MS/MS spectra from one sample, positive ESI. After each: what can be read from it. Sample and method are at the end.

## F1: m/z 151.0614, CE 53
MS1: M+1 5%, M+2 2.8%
54.0342/8 = C3H4N+ (loss of C3H3N3O)
55.0296/49 = C2H3N2+ (loss of C4H4N2O)
56.0498/15 = C3H6N+ (loss of C3HN3O)
57.0531/17
61.0108/17
67.0292/24 = C3H3N2+ (loss of C3H4N2O)
69.0449/21 = C3H5N2+ (loss of C3H2N2O)
79.0291/26 = C4H3N2+ (loss of C2H4N2O)
81.0448/18 = C4H5N2+ (loss of C2H2N2O)
82.0402/41 = C3H4N3+ (loss of C3H3NO)
87.0039/27
90.9481/10
94.0399/55 = C4H4N3+ (loss of C2H3NO)
96.0555/15 = C4H6N3+ (loss of C2HNO)
106.0399/43 = C5H4N3+ (loss of CH3NO)
108.0559/28 = C5H6N3+ (loss of HNCO)
110.0200/20
110.0350/125 = C4H4N3O+ (loss of C2H3N)
112.0504/8 = C4H6N3O+ (loss of C2HN)
113.9638/18
124.0502/29 = C5H6N3O+ (loss of HCN)
128.0459/9
131.9745/11
133.0508/63 = C6H5N4+ (loss of H2O)
134.0351/11 = C6H4N3O+ (loss of NH3)
151.0616/1000 = C6H7N4O+ precursor
-> The ion is C6H7N4O+. Likely class: Imidazopyrimidines. Retention 9.4 min.

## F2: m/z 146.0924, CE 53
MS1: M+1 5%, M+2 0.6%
56.0498/49 = C3H6N+ (loss of C2H6N2O2)
58.9953/333
60.0560/158
64.9276/49
68.0500/42 = C4H6N+ (loss of CH6N2O2)
69.0335/79 = C4H5O+ (loss of CH7N3O)
74.0238/1000 = C2H4NO2+ (loss of C3H8N2)
84.0809/48
85.0109/92
86.0601/271 = C4H8NO+ (loss of CH4N2O)
86.9903/46
87.0634/104
88.0474/63
88.0641/228
89.0479/476
92.0020/51
102.0373/98
102.0550/47 = C4H8NO2+ (loss of CH4N2)
106.0752/145
112.0396/44
113.0598/50
130.0862/167
131.0162/69
-> Likely formula C5H11N3O2 ([M+H]+, ion C5H12N3O2+). Retention 9.5 min.
Chance of each structure for C5H11N3O2 [M+H]+: 4-guanidinobutanoic acid, NC(N)=NCCCC(=O)O (18%) | something else (82%)

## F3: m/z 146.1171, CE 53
60.0560/238
69.0337/202 = C4H5O+ (loss of C3H11NO)
86.0601/950 = C4H8NO+ (loss of C3H8O)
87.0442/1000 = C4H7O2+ (loss of C3H9N)
104.0706/202 = C4H10NO2+ (loss of C3H6)
111.0554/103
128.0819/136
-> The ion is C7H16NO2+. Retention 9.5 min.

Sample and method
Sample origin: Mus musculus
Acquired on: Thermo Q Exactive Orbitrap
Preparation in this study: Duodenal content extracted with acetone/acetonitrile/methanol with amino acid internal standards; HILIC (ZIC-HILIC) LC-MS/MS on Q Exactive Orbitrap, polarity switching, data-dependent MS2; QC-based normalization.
Treatment: vehicle (saline)
Time: 4 h after injection
Material: duodenum intestinal content
This injection: sample source: Intestinal content; treatment group: Vehicle
Title: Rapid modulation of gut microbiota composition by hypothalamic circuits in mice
